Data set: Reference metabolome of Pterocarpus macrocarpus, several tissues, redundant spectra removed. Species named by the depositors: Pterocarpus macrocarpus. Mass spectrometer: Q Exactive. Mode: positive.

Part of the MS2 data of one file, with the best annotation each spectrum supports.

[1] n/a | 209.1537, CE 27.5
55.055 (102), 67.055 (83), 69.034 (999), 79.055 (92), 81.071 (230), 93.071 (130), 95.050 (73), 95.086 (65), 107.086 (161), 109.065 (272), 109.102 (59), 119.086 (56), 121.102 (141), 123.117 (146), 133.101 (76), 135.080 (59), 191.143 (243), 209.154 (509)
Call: The ion is C13H21O2+.
Annotated peaks: 209.154 = C13H21O2+ precursor; 191.143 = C13H19O+ loss of H2O; 135.080 = C9H11O+ loss of C4H10O; 133.101 = C10H13+ loss of C3H8O2; 123.117 = C9H15+ loss of C4H6O2; 121.102 = C9H13+ loss of C4H8O2; 119.086 = C9H11+ loss of C4H10O2; 109.102 = C8H13+; 109.065 = C7H9O+; 107.086 = C8H11+; 95.086 = C7H11+; 95.050 = C6H7O+; 93.071 = C7H9+; 81.071 = C6H9+; 79.055 = C6H7+; 69.034 = C4H5O+; 67.055 = C5H7+; 55.055 = C4H7+

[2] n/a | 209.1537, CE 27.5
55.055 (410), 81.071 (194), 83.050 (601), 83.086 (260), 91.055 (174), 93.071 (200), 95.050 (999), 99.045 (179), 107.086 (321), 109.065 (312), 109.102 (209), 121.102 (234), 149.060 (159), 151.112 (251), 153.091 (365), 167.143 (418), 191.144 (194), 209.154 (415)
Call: The ion is C13H21O2+.
Annotated peaks: 209.154 = C13H21O2+ precursor; 191.144 = C13H19O+ loss of H2O; 167.143 = C11H19O+ loss of C2H2O; 153.091 = C9H13O2+ loss of C4H8; 151.112 = C10H15O+ loss of C3H6O; 121.102 = C9H13+ loss of C4H8O2; 109.102 = C8H13+; 109.065 = C7H9O+; 107.086 = C8H11+; 99.045 = C5H7O2+; 95.050 = C6H7O+; 93.071 = C7H9+; 91.055 = C7H7+; 83.086 = C6H11+; 83.050 = C5H7O+; 81.071 = C6H9+; 55.055 = C4H7+

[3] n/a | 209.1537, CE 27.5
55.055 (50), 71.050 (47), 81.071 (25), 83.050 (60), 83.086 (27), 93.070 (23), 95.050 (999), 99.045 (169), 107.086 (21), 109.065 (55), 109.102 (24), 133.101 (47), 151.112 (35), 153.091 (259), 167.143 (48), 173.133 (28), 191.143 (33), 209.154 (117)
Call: Likely formula C13H20O2 ([M+H]+, ion C13H21O2+).
Annotated peaks: 209.154 = C13H21O2+ precursor; 167.143 = C11H19O+ loss of C2H2O; 153.091 = C9H13O2+ loss of C4H8; 133.101 = C10H13+ loss of C3H8O2; 109.065 = C7H9O+; 99.045 = C5H7O2+; 95.050 = C6H7O+; 83.050 = C5H7O+; 71.050 = C4H7O+; 55.055 = C4H7+

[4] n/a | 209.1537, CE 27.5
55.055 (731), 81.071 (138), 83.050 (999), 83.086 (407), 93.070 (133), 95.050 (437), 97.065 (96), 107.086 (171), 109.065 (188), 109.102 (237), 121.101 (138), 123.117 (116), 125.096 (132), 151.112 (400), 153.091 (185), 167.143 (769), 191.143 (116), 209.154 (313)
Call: The ion is C13H21O2+.
Annotated peaks: 209.154 = C13H21O2+ precursor; 191.143 = C13H19O+ loss of H2O; 167.143 = C11H19O+ loss of C2H2O; 153.091 = C9H13O2+ loss of C4H8; 151.112 = C10H15O+ loss of C3H6O; 125.096 = C8H13O+ loss of C5H8O; 123.117 = C9H15+ loss of C4H6O2; 121.101 = C9H13+ loss of C4H8O2; 109.102 = C8H13+; 109.065 = C7H9O+; 107.086 = C8H11+; 97.065 = C6H9O+; 95.050 = C6H7O+; 93.070 = C7H9+; 83.086 = C6H11+; 83.050 = C5H7O+; 81.071 = C6H9+; 55.055 = C4H7+

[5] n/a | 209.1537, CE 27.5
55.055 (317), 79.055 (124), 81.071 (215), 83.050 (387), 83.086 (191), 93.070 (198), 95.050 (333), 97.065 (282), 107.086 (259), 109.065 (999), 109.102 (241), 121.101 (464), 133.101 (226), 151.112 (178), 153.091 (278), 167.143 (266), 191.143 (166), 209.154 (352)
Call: The ion is C13H21O2+.
Annotated peaks: 209.154 = C13H21O2+ precursor; 191.143 = C13H19O+ loss of H2O; 167.143 = C11H19O+ loss of C2H2O; 153.091 = C9H13O2+ loss of C4H8; 151.112 = C10H15O+ loss of C3H6O; 133.101 = C10H13+ loss of C3H8O2; 121.101 = C9H13+ loss of C4H8O2; 109.102 = C8H13+; 109.065 = C7H9O+; 107.086 = C8H11+; 97.065 = C6H9O+; 95.050 = C6H7O+; 93.070 = C7H9+; 83.086 = C6H11+; 83.050 = C5H7O+; 81.071 = C6H9+; 79.055 = C6H7+; 55.055 = C4H7+

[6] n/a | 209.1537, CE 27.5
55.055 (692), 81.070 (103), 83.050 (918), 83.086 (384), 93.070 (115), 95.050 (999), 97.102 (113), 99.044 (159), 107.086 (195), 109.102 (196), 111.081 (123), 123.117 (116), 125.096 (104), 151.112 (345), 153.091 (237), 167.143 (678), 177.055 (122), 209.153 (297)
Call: The ion is C13H21O2+.
Annotated peaks: 209.153 = C13H21O2+ precursor; 167.143 = C11H19O+ loss of C2H2O; 153.091 = C9H13O2+ loss of C4H8; 151.112 = C10H15O+ loss of C3H6O; 125.096 = C8H13O+ loss of C5H8O; 123.117 = C9H15+ loss of C4H6O2; 111.081 = C7H11O+ loss of C6H10O; 109.102 = C8H13+; 107.086 = C8H11+; 99.044 = C5H7O2+; 97.102 = C7H13+; 95.050 = C6H7O+; 93.070 = C7H9+; 83.086 = C6H11+; 83.050 = C5H7O+; 81.070 = C6H9+; 55.055 = C4H7+

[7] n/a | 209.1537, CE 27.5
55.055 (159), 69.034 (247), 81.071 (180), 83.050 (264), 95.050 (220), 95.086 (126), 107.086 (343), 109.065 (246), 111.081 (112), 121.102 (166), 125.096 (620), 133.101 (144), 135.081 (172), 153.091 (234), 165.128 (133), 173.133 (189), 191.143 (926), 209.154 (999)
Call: The ion is C13H21O2+.
Annotated peaks: 209.154 = C13H21O2+ precursor; 191.143 = C13H19O+ loss of H2O; 173.133 = C13H17+ loss of 2 H2O; 165.128 = C11H17O+ loss of C2H4O; 153.091 = C9H13O2+ loss of C4H8; 135.081 = C9H11O+ loss of C4H10O; 133.101 = C10H13+ loss of C3H8O2; 125.096 = C8H13O+ loss of C5H8O; 121.102 = C9H13+ loss of C4H8O2; 111.081 = C7H11O+ loss of C6H10O; 109.065 = C7H9O+; 107.086 = C8H11+; 95.086 = C7H11+; 95.050 = C6H7O+; 83.050 = C5H7O+; 81.071 = C6H9+; 69.034 = C4H5O+; 55.055 = C4H7+

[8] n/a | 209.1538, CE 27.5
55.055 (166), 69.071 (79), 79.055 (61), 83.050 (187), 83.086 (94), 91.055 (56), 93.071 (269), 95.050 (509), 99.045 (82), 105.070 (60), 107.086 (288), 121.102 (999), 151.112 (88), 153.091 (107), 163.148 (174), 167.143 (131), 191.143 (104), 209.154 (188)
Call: The ion is C13H21O2+.
Annotated peaks: 209.154 = C13H21O2+ precursor; 191.143 = C13H19O+ loss of H2O; 167.143 = C11H19O+ loss of C2H2O; 163.148 = C12H19+ loss of CH2O2; 153.091 = C9H13O2+ loss of C4H8; 151.112 = C10H15O+ loss of C3H6O; 121.102 = C9H13+ loss of C4H8O2; 107.086 = C8H11+; 105.070 = C8H9+; 99.045 = C5H7O2+; 95.050 = C6H7O+; 93.071 = C7H9+; 91.055 = C7H7+; 83.086 = C6H11+; 83.050 = C5H7O+; 79.055 = C6H7+; 69.071 = C5H9+; 55.055 = C4H7+

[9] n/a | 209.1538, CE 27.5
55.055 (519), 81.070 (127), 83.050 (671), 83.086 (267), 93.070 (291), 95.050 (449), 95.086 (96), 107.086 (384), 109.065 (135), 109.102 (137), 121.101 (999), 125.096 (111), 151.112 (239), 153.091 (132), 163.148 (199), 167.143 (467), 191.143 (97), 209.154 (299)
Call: The ion is C13H21O2+.
Annotated peaks: 209.154 = C13H21O2+ precursor; 191.143 = C13H19O+ loss of H2O; 167.143 = C11H19O+ loss of C2H2O; 163.148 = C12H19+ loss of CH2O2; 153.091 = C9H13O2+ loss of C4H8; 151.112 = C10H15O+ loss of C3H6O; 125.096 = C8H13O+ loss of C5H8O; 121.101 = C9H13+ loss of C4H8O2; 109.102 = C8H13+; 109.065 = C7H9O+; 107.086 = C8H11+; 95.086 = C7H11+; 95.050 = C6H7O+; 93.070 = C7H9+; 83.086 = C6H11+; 83.050 = C5H7O+; 81.070 = C6H9+; 55.055 = C4H7+

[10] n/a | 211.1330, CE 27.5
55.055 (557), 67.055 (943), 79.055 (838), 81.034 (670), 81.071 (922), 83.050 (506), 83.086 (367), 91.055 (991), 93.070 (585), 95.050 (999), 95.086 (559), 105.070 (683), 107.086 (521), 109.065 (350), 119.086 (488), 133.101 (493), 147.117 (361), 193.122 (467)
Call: The ion is C12H19O3+.
Annotated peaks: 193.122 = C12H17O2+ loss of H2O; 147.117 = C11H15+ loss of CH2O2 + H2O; 133.101 = C10H13+ loss of C2H6O3; 119.086 = C9H11+ loss of C3H8O3; 109.065 = C7H9O+; 107.086 = C8H11+; 105.070 = C8H9+; 95.086 = C7H11+; 95.050 = C6H7O+; 93.070 = C7H9+; 91.055 = C7H7+; 83.086 = C6H11+; 83.050 = C5H7O+; 81.071 = C6H9+; 81.034 = C5H5O+; 79.055 = C6H7+; 67.055 = C5H7+; 55.055 = C4H7+

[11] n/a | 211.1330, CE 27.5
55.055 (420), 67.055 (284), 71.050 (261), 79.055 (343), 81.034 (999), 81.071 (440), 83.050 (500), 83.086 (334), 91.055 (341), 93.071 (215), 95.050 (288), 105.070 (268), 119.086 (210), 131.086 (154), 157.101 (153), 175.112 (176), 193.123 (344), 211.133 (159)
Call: The ion is C12H19O3+.
Annotated peaks: 211.133 = C12H19O3+ precursor; 193.123 = C12H17O2+ loss of H2O; 175.112 = C12H15O+ loss of 2 H2O; 157.101 = C12H13+ loss of 3 H2O; 131.086 = C10H11+ loss of C2H8O3; 119.086 = C9H11+ loss of C3H8O3; 105.070 = C8H9+; 95.050 = C6H7O+; 93.071 = C7H9+; 91.055 = C7H7+; 83.086 = C6H11+; 83.050 = C5H7O+; 81.071 = C6H9+; 81.034 = C5H5O+; 79.055 = C6H7+; 71.050 = C4H7O+; 67.055 = C5H7+; 55.055 = C4H7+
Possible structures for C12H18O3 [M+H]+ (probability): 2-furan-octanoic acid, O=C(O)CCCCCCCc1ccco1 (47%); something else (53%)

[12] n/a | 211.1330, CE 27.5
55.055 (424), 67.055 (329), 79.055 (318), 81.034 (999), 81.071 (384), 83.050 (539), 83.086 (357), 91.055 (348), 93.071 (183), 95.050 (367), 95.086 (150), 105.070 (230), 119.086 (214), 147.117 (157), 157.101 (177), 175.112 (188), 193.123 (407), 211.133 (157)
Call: The ion is C12H19O3+.
Annotated peaks: 211.133 = C12H19O3+ precursor; 193.123 = C12H17O2+ loss of H2O; 175.112 = C12H15O+ loss of 2 H2O; 157.101 = C12H13+ loss of 3 H2O; 147.117 = C11H15+ loss of CH2O2 + H2O; 119.086 = C9H11+ loss of C3H8O3; 105.070 = C8H9+; 95.086 = C7H11+; 95.050 = C6H7O+; 93.071 = C7H9+; 91.055 = C7H7+; 83.086 = C6H11+; 83.050 = C5H7O+; 81.071 = C6H9+; 81.034 = C5H5O+; 79.055 = C6H7+; 67.055 = C5H7+; 55.055 = C4H7+
Possible structures for C12H18O3 [M+H]+ (probability): 2-furan-octanoic acid, O=C(O)CCCCCCCc1ccco1 (47%); something else (53%)

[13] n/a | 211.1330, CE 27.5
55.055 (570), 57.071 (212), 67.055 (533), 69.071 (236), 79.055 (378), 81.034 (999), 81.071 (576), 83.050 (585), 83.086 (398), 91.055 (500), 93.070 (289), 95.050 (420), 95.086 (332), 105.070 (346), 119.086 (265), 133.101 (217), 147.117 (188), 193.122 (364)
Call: The ion is C12H19O3+.
Annotated peaks: 193.122 = C12H17O2+ loss of H2O; 147.117 = C11H15+ loss of CH2O2 + H2O; 133.101 = C10H13+ loss of C2H6O3; 119.086 = C9H11+ loss of C3H8O3; 105.070 = C8H9+; 95.086 = C7H11+; 95.050 = C6H7O+; 93.070 = C7H9+; 91.055 = C7H7+; 83.086 = C6H11+; 83.050 = C5H7O+; 81.071 = C6H9+; 81.034 = C5H5O+; 79.055 = C6H7+; 69.071 = C5H9+; 67.055 = C5H7+; 57.071 = C4H9+; 55.055 = C4H7+
Possible structures for C12H18O3 [M+H]+ (probability): 2-furan-octanoic acid, O=C(O)CCCCCCCc1ccco1 (47%); something else (53%)

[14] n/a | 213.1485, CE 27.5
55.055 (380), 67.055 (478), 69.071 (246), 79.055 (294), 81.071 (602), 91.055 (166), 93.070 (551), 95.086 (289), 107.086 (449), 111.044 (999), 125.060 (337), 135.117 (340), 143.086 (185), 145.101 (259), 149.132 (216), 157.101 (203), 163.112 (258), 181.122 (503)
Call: The ion is C12H21O3+.
Annotated peaks: 181.122 = C11H17O2+ loss of CH4O; 163.112 = C11H15O+ loss of CH6O2; 149.132 = C11H17+ loss of CH2O2 + H2O; 145.101 = C11H13+ loss of CH8O3; 143.086 = C11H11+ loss of CH10O3; 135.117 = C10H15+ loss of C2H6O3; 125.060 = C7H9O2+ loss of C5H12O; 111.044 = C6H7O2+; 107.086 = C8H11+; 95.086 = C7H11+; 93.070 = C7H9+; 91.055 = C7H7+; 81.071 = C6H9+; 79.055 = C6H7+; 69.071 = C5H9+; 67.055 = C5H7+; 55.055 = C4H7+

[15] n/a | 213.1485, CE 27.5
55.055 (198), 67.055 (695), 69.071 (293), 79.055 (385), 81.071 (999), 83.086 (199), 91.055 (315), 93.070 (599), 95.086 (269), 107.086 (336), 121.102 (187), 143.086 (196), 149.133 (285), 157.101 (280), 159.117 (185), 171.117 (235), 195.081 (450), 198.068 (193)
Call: The ion is C12H21O3+.
Annotated peaks: 159.117 = C12H15+ loss of 3 H2O; 149.133 = C11H17+ loss of CH2O2 + H2O; 143.086 = C11H11+ loss of CH10O3; 121.102 = C9H13+ loss of C3H8O3; 107.086 = C8H11+; 95.086 = C7H11+; 93.070 = C7H9+; 91.055 = C7H7+; 83.086 = C6H11+; 81.071 = C6H9+; 79.055 = C6H7+; 69.071 = C5H9+; 67.055 = C5H7+; 55.055 = C4H7+

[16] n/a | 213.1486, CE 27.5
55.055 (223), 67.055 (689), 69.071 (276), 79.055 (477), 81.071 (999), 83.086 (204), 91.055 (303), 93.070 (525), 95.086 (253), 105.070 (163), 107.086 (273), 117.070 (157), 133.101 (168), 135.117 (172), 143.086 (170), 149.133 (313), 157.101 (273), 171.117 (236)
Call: The ion is C12H21O3+.
Annotated peaks: 149.133 = C11H17+ loss of CH2O2 + H2O; 143.086 = C11H11+ loss of CH10O3; 135.117 = C10H15+ loss of C2H6O3; 133.101 = C10H13+ loss of C2H8O3; 117.070 = C9H9+ loss of C3H12O3; 107.086 = C8H11+; 105.070 = C8H9+; 95.086 = C7H11+; 93.070 = C7H9+; 91.055 = C7H7+; 83.086 = C6H11+; 81.071 = C6H9+; 79.055 = C6H7+; 69.071 = C5H9+; 67.055 = C5H7+; 55.055 = C4H7+
Possible structures for C12H22O4 [M+H-H2O]+ (probability): Dodecanedioic acid, O=C(O)CCCCCCCCCCC(=O)O (13%); something else (87%)

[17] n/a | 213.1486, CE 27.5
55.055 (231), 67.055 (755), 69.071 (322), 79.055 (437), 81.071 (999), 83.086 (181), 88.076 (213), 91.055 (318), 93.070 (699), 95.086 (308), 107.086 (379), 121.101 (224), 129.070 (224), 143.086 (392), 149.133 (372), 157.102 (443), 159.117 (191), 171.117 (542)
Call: The ion is C12H21O3+.
Annotated peaks: 159.117 = C12H15+ loss of 3 H2O; 149.133 = C11H17+ loss of CH2O2 + H2O; 143.086 = C11H11+ loss of CH10O3; 129.070 = C10H9+ loss of C2H12O3; 121.101 = C9H13+ loss of C3H8O3; 107.086 = C8H11+; 95.086 = C7H11+; 93.070 = C7H9+; 91.055 = C7H7+; 83.086 = C6H11+; 81.071 = C6H9+; 79.055 = C6H7+; 69.071 = C5H9+; 67.055 = C5H7+; 55.055 = C4H7+

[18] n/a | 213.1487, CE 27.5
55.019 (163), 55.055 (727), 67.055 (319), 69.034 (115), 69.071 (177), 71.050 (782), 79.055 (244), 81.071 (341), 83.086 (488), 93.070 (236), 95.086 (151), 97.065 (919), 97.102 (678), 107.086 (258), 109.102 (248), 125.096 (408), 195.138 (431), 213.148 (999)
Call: The ion is C12H21O3+.
Annotated peaks: 213.148 = C12H21O3+ precursor; 195.138 = C12H19O2+ loss of H2O; 125.096 = C8H13O+ loss of C4H8O2; 109.102 = C8H13+; 107.086 = C8H11+; 97.102 = C7H13+; 97.065 = C6H9O+; 95.086 = C7H11+; 93.070 = C7H9+; 83.086 = C6H11+; 81.071 = C6H9+; 79.055 = C6H7+; 71.050 = C4H7O+; 69.071 = C5H9+; 69.034 = C4H5O+; 67.055 = C5H7+; 55.055 = C4H7+; 55.019 = C3H3O+

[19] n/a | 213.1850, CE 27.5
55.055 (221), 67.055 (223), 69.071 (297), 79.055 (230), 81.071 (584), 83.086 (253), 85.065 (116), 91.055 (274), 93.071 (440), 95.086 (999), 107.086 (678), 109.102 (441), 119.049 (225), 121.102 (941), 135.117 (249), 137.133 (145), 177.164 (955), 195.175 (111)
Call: The ion is C13H25O2+.
Annotated peaks: 195.175 = C13H23O+ loss of H2O; 177.164 = C13H21+ loss of 2 H2O; 137.133 = C10H17+ loss of C3H8O2; 135.117 = C10H15+ loss of C3H10O2; 109.102 = C8H13+; 107.086 = C8H11+; 95.086 = C7H11+; 93.071 = C7H9+; 91.055 = C7H7+; 85.065 = C5H9O+; 83.086 = C6H11+; 81.071 = C6H9+; 79.055 = C6H7+; 69.071 = C5H9+; 67.055 = C5H7+; 55.055 = C4H7+

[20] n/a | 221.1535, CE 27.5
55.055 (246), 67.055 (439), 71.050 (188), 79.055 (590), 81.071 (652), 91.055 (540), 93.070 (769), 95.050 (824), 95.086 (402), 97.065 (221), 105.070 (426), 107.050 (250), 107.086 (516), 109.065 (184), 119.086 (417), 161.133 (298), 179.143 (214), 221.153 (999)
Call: The ion is C14H21O2+.
Annotated peaks: 221.153 = C14H21O2+ precursor; 179.143 = C12H19O+ loss of C2H2O; 161.133 = C12H17+ loss of C2H4O2; 119.086 = C9H11+; 109.065 = C7H9O+; 107.086 = C8H11+; 107.050 = C7H7O+; 105.070 = C8H9+; 97.065 = C6H9O+; 95.086 = C7H11+; 95.050 = C6H7O+; 93.070 = C7H9+; 91.055 = C7H7+; 81.071 = C6H9+; 79.055 = C6H7+; 71.050 = C4H7O+; 67.055 = C5H7+; 55.055 = C4H7+

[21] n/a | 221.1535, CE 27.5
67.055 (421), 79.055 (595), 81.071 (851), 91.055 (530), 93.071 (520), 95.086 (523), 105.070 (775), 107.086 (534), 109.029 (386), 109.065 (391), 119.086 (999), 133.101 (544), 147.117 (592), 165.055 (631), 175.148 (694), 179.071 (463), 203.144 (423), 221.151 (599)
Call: The ion is C14H21O2+.
Annotated peaks: 203.144 = C14H19O+ loss of H2O; 175.148 = C13H19+ loss of CH2O2; 147.117 = C11H15+ loss of C3H6O2; 133.101 = C10H13+ loss of C4H8O2; 119.086 = C9H11+; 109.065 = C7H9O+; 109.029 = C6H5O2+; 107.086 = C8H11+; 105.070 = C8H9+; 95.086 = C7H11+; 93.071 = C7H9+; 91.055 = C7H7+; 81.071 = C6H9+; 79.055 = C6H7+; 67.055 = C5H7+

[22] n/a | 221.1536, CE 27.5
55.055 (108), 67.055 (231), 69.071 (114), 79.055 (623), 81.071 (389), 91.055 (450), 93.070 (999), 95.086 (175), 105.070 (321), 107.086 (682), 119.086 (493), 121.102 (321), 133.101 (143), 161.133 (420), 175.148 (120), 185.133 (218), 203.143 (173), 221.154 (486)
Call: The ion is C14H21O2+.
Annotated peaks: 221.154 = C14H21O2+ precursor; 203.143 = C14H19O+ loss of H2O; 185.133 = C14H17+ loss of 2 H2O; 175.148 = C13H19+ loss of CH2O2; 161.133 = C12H17+ loss of C2H4O2; 133.101 = C10H13+ loss of C4H8O2; 121.102 = C9H13+; 119.086 = C9H11+; 107.086 = C8H11+; 105.070 = C8H9+; 95.086 = C7H11+; 93.070 = C7H9+; 91.055 = C7H7+; 81.071 = C6H9+; 79.055 = C6H7+; 69.071 = C5H9+; 67.055 = C5H7+; 55.055 = C4H7+

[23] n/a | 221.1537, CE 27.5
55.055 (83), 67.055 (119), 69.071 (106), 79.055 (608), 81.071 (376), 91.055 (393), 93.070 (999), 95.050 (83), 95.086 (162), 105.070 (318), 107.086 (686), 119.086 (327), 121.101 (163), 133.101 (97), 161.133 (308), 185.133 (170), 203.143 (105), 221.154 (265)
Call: The ion is C14H21O2+.
Annotated peaks: 221.154 = C14H21O2+ precursor; 203.143 = C14H19O+ loss of H2O; 185.133 = C14H17+ loss of 2 H2O; 161.133 = C12H17+ loss of C2H4O2; 133.101 = C10H13+ loss of C4H8O2; 121.101 = C9H13+; 119.086 = C9H11+; 107.086 = C8H11+; 105.070 = C8H9+; 95.086 = C7H11+; 95.050 = C6H7O+; 93.070 = C7H9+; 91.055 = C7H7+; 81.071 = C6H9+; 79.055 = C6H7+; 69.071 = C5H9+; 67.055 = C5H7+; 55.055 = C4H7+

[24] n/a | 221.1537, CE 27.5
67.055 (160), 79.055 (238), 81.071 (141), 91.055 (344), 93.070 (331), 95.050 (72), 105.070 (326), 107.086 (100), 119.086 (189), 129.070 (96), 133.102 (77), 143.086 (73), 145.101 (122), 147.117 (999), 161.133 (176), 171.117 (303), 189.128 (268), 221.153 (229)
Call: The ion is C14H21O2+.
Annotated peaks: 221.153 = C14H21O2+ precursor; 189.128 = C13H17O+ loss of CH4O; 171.117 = C13H15+ loss of CH6O2; 161.133 = C12H17+ loss of C2H4O2; 147.117 = C11H15+ loss of C3H6O2; 145.101 = C11H13+ loss of C3H8O2; 143.086 = C11H11+ loss of C3H10O2; 133.102 = C10H13+ loss of C4H8O2; 119.086 = C9H11+; 107.086 = C8H11+; 105.070 = C8H9+; 95.050 = C6H7O+; 93.070 = C7H9+; 91.055 = C7H7+; 81.071 = C6H9+; 79.055 = C6H7+; 67.055 = C5H7+

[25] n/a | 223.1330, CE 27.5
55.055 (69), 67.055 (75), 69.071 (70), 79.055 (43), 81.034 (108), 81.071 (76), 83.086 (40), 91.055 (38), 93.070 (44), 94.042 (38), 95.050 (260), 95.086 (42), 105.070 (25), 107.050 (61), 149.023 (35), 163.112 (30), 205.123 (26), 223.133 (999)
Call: The ion is C13H19O3+.
Annotated peaks: 223.133 = C13H19O3+ precursor; 205.123 = C13H17O2+ loss of H2O; 163.112 = C11H15O+ loss of C2H4O2; 107.050 = C7H7O+; 105.070 = C8H9+; 95.086 = C7H11+; 95.050 = C6H7O+; 94.042 = C6H6O+•; 93.070 = C7H9+; 91.055 = C7H7+; 83.086 = C6H11+; 81.071 = C6H9+; 81.034 = C5H5O+; 79.055 = C6H7+; 69.071 = C5H9+; 67.055 = C5H7+; 55.055 = C4H7+

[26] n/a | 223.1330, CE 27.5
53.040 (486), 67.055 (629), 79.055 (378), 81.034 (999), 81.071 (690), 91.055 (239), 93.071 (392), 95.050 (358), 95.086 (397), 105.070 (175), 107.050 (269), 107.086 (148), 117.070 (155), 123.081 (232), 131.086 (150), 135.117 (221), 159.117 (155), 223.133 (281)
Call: The ion is C13H19O3+.
Annotated peaks: 223.133 = C13H19O3+ precursor; 159.117 = C12H15+ loss of CH2O2 + H2O; 135.117 = C10H15+ loss of C3H4O3; 131.086 = C10H11+ loss of C3H8O3; 123.081 = C8H11O+; 117.070 = C9H9+; 107.086 = C8H11+; 107.050 = C7H7O+; 105.070 = C8H9+; 95.086 = C7H11+; 95.050 = C6H7O+; 93.071 = C7H9+; 91.055 = C7H7+; 81.071 = C6H9+; 81.034 = C5H5O+; 79.055 = C6H7+; 67.055 = C5H7+; 53.040 = C4H5+

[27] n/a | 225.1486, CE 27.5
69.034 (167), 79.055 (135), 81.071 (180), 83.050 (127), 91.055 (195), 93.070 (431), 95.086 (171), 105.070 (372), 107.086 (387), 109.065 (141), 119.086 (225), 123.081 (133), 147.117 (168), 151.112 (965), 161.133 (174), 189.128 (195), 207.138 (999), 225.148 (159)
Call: Likely formula C13H20O3 ([M+H]+, ion C13H21O3+).
Annotated peaks: 225.148 = C13H21O3+ precursor; 207.138 = C13H19O2+ loss of H2O; 189.128 = C13H17O+ loss of 2 H2O; 161.133 = C12H17+ loss of CH2O2 + H2O; 151.112 = C10H15O+ loss of C3H6O2; 147.117 = C11H15+ loss of C2H6O3; 123.081 = C8H11O+; 119.086 = C9H11+; 109.065 = C7H9O+; 107.086 = C8H11+; 105.070 = C8H9+; 95.086 = C7H11+; 93.070 = C7H9+; 91.055 = C7H7+; 83.050 = C5H7O+; 81.071 = C6H9+; 79.055 = C6H7+; 69.034 = C4H5O+

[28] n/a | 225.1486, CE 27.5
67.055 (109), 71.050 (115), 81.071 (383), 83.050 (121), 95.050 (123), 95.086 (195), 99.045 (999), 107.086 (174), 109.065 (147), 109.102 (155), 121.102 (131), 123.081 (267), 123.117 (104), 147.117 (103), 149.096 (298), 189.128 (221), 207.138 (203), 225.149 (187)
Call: The ion is C13H21O3+.
Annotated peaks: 225.149 = C13H21O3+ precursor; 207.138 = C13H19O2+ loss of H2O; 189.128 = C13H17O+ loss of 2 H2O; 149.096 = C10H13O+ loss of C3H8O2; 147.117 = C11H15+ loss of C2H6O3; 123.117 = C9H15+; 123.081 = C8H11O+; 121.102 = C9H13+; 109.102 = C8H13+; 109.065 = C7H9O+; 107.086 = C8H11+; 99.045 = C5H7O2+; 95.086 = C7H11+; 95.050 = C6H7O+; 83.050 = C5H7O+; 81.071 = C6H9+; 71.050 = C4H7O+; 67.055 = C5H7+

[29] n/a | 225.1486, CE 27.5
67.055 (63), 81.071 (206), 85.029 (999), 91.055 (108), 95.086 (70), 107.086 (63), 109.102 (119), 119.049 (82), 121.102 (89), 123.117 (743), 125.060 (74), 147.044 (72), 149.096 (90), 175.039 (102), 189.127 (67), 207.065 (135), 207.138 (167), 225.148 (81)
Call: The ion is C13H21O3+.
Annotated peaks: 225.148 = C13H21O3+ precursor; 207.138 = C13H19O2+ loss of H2O; 189.127 = C13H17O+ loss of 2 H2O; 149.096 = C10H13O+ loss of C3H8O2; 125.060 = C7H9O2+; 123.117 = C9H15+; 121.102 = C9H13+; 119.049 = C8H7O+; 109.102 = C8H13+; 107.086 = C8H11+; 95.086 = C7H11+; 91.055 = C7H7+; 85.029 = C4H5O2+; 81.071 = C6H9+; 67.055 = C5H7+
